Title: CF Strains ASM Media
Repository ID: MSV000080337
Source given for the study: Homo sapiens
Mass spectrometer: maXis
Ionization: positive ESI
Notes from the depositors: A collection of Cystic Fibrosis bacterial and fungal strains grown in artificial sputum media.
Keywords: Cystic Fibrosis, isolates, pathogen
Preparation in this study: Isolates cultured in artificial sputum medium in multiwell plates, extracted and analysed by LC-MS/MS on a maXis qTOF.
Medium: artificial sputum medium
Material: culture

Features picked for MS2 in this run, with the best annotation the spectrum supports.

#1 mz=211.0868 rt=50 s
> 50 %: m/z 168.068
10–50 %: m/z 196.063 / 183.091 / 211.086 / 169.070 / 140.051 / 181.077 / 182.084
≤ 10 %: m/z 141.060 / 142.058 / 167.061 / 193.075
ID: Level 2: Pyocyanin | C13H10N2O | [M+H]+ | Cn1c2cccc(=O)c-2nc2ccccc21 Could also be 2-Methoxyphenazine (COc1ccc2nc3ccccc3nc2c1). Compound class: Organoheterocyclic compounds > Diazanaphthalenes.
Peak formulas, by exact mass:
140.051: C10H6N+ loss of C3H5NO
167.061: C11H7N2+ loss of C2H4O
181.077: C12H9N2+ loss of CH2O
183.091: C12H11N2+ loss of CO
193.075: C13H9N2+ loss of H2O
211.086: precursor

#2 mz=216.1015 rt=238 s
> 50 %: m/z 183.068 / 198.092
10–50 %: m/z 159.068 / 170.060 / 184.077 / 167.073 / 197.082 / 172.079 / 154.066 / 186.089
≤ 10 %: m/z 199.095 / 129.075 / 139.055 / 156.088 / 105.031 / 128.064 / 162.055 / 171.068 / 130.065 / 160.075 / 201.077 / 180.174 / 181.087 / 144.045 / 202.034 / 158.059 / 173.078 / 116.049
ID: Likely formula C13H13NO2 ([M+H]+, ion C13H14NO2+). Estimated probability 0.84.
Peak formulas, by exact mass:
116.049: C8H6N+ loss of C5H8O2
130.065: C9H8N+ loss of C4H6O2
139.055: C11H7+ loss of C2H7NO2
144.045: C9H6NO+ loss of C4H8O
154.066: C11H8N+ loss of C2H6O2
158.059: C10H8NO+ loss of C3H6O
160.075: C10H10NO+ loss of C3H4O
162.055: C9H8NO2+ loss of C4H6
170.060: C11H8NO+ loss of C2H6O
184.077: C12H10NO+ loss of CH4O
198.092: C13H12NO+ loss of H2O

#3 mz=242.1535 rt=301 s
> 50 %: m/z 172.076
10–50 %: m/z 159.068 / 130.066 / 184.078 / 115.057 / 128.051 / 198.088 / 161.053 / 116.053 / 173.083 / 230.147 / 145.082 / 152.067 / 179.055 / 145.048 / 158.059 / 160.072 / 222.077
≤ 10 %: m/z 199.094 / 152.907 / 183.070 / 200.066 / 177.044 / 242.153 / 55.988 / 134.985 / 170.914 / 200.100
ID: Composition C16H20NO+; not identified further. Class: Quinolines and derivatives. Estimated probability 1.00.
Peak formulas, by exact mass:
130.066: C9H8N+ loss of C7H12O
158.059: C10H8NO+ loss of C6H12
172.076: C11H10NO+ loss of C5H10
242.153: precursor

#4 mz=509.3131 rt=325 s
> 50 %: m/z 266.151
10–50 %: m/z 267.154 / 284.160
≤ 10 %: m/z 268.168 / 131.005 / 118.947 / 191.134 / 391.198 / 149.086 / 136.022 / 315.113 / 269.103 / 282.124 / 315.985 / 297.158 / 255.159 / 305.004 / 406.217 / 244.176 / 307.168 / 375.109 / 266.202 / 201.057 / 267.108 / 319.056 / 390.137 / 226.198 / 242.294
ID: Composition C32H42N2NaO2+; not identified further. This ion alone may not settle the call. Estimated probability 0.95.
Peak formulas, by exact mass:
266.151: C16H21NNaO+
269.103: C17H14N2Na+
282.124: C19H17NNa+
406.217: C27H29NNaO+ loss of C5H13NO

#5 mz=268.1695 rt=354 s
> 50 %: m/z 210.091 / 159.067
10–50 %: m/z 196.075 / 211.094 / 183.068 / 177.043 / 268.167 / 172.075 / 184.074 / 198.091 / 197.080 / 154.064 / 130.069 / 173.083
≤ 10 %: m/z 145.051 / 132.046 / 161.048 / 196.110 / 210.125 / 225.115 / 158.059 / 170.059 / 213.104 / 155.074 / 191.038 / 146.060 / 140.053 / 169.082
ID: Likely formula C18H21NO ([M+H]+, ion C18H22NO+). Class: Quinolines and derivatives. Estimated probability 0.82.
Candidates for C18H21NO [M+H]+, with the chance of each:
CCCCCC=CC=Cc1cc(=O)c2ccccc2[nH]1 (in silico), p=11%
CCCCC=C1CC1c1[nH]c2ccccc2c(=O)c1C, p=5%
other, p=84%
Peak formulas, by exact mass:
146.060: C9H8NO+ loss of C9H14
154.064: C11H8N+ loss of C7H14O
158.059: C10H8NO+ loss of C8H14
170.059: C11H8NO+ loss of C7H14
172.075: C11H10NO+ loss of C7H12
184.074: C12H10NO+ loss of C6H12
196.075: C13H10NO+ loss of C5H12
198.091: C13H12NO+ loss of C5H10
210.091: C14H12NO+ loss of C4H10
268.167: precursor

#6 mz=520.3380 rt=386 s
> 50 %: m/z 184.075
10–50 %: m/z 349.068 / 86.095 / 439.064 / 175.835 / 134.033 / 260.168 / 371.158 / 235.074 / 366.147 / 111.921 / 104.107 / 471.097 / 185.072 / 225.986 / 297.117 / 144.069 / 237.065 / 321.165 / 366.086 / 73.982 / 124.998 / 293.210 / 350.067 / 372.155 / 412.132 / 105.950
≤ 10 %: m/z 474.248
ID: LPC 18:2, C26H50NO7P, [M+H]+; lysophosphatidylcholine by its class-specific fragments.
Peak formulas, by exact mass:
104.107: C5H14NO+
293.210: C18H29O3+

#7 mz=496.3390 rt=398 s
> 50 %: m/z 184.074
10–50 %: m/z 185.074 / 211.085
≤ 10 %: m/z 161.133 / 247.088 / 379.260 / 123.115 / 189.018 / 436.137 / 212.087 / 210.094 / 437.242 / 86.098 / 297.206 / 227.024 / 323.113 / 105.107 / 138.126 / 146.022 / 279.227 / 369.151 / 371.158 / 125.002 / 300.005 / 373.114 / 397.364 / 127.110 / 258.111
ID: Composition C24H51NO7P+; not identified further. Class: Glycerophospholipids. Estimated probability 0.98.
Peak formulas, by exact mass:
146.022: CH9NO5P+
161.133: C12H17+
184.074: C5H15NO4P+
379.260: C19H40O5P+ loss of C5H11NO2

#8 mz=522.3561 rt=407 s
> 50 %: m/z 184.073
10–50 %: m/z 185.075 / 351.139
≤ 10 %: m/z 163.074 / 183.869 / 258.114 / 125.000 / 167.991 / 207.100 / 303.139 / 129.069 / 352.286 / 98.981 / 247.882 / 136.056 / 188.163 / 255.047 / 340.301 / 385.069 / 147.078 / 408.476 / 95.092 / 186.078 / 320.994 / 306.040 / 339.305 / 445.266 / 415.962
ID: Composition C26H53NO7P+; not identified further. Class: Glycerophospholipids. Estimated probability 0.96.
Peak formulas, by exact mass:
125.000: C2H6O4P+
129.069: C10H9+
163.074: C10H11O2+
184.073: C5H15NO4P+
188.163: C10H22NO2+
339.305: C25H39+ loss of CH14NO7P
340.301: C24H38N+ loss of C2H15O7P
352.286: C21H38NO3+ loss of C5H15O4P

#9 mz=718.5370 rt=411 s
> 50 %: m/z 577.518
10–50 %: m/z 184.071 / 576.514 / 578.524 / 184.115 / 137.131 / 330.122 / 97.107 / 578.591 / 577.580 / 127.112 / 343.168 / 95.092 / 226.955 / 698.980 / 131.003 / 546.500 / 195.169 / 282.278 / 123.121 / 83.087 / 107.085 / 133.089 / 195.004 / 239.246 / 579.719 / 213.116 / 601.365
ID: Composition C39H77NO8P+; not identified further. Class: Glycerophospholipids. Estimated probability 0.94.
Peak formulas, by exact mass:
107.085: C8H11+
127.112: C8H15O+
137.131: C10H17+
282.278: C18H36NO+
546.500: C32H69NO3P+ loss of C7H8O5
576.514: C33H71NO4P+ loss of C6H6O4
577.518: C37H69O4+ loss of C2H8NO4P
578.591: C38H76NO2+ loss of CHO6P

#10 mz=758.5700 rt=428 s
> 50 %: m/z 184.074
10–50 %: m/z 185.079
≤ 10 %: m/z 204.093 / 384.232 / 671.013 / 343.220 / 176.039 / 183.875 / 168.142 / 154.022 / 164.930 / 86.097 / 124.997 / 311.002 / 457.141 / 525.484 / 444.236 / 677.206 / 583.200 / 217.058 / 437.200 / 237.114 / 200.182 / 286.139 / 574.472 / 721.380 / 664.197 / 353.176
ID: Lipid: PC 34:2 (C42H80NO8P, [M+H]+). Only the total of carbons and double bonds is known.
Peak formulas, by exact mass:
86.097: C5H12N+
184.074: C5H15NO4P+
353.176: C22H25O4+

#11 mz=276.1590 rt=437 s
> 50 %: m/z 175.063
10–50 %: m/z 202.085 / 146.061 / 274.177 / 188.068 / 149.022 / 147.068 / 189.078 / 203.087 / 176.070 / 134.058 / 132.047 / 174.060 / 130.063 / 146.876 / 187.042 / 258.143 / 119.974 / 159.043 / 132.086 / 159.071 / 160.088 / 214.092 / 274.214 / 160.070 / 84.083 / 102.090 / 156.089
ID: Likely formula C16H21NO3 ([M+H]+, ion C16H22NO3+). Estimated probability 0.90.
Candidates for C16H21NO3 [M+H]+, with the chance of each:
3-hydroxy-2-(7-hydroxyheptyl)-1H-quinolin-4-one, OCCCCCCCc1nc2ccccc2c(O)c1O (in silico), p=11%
CCCC(O)CCCc1nc2ccccc2c(O)c1O (in silico), p=3%
other, p=86%
Peak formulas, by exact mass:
102.090: C5H12NO+ loss of C11H10O2
146.061: C9H8NO+ loss of C7H14O2
159.043: C10H7O2+ loss of C6H15NO
176.070: C10H10NO2+ loss of C6H12O
202.085: C12H12NO2+ loss of C4H10O

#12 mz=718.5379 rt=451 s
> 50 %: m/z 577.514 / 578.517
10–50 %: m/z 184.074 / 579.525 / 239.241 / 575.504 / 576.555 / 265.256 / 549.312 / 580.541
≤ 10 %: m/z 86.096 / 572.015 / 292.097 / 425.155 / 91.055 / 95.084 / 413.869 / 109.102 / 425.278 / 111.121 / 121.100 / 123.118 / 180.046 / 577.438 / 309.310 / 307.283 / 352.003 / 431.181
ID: Composition C39H77NO8P+; not identified further. Class: Glycerophospholipids. Estimated probability 0.99.
Peak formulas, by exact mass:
86.096: C5H12N+
91.055: C7H7+
95.084: C7H11+
109.102: C8H13+
121.100: C9H13+
123.118: C9H15+
184.074: C5H15NO4P+
575.504: C37H67O4+ loss of C2H10NO4P
578.517: C36H68NO4+ loss of C3H9O4P
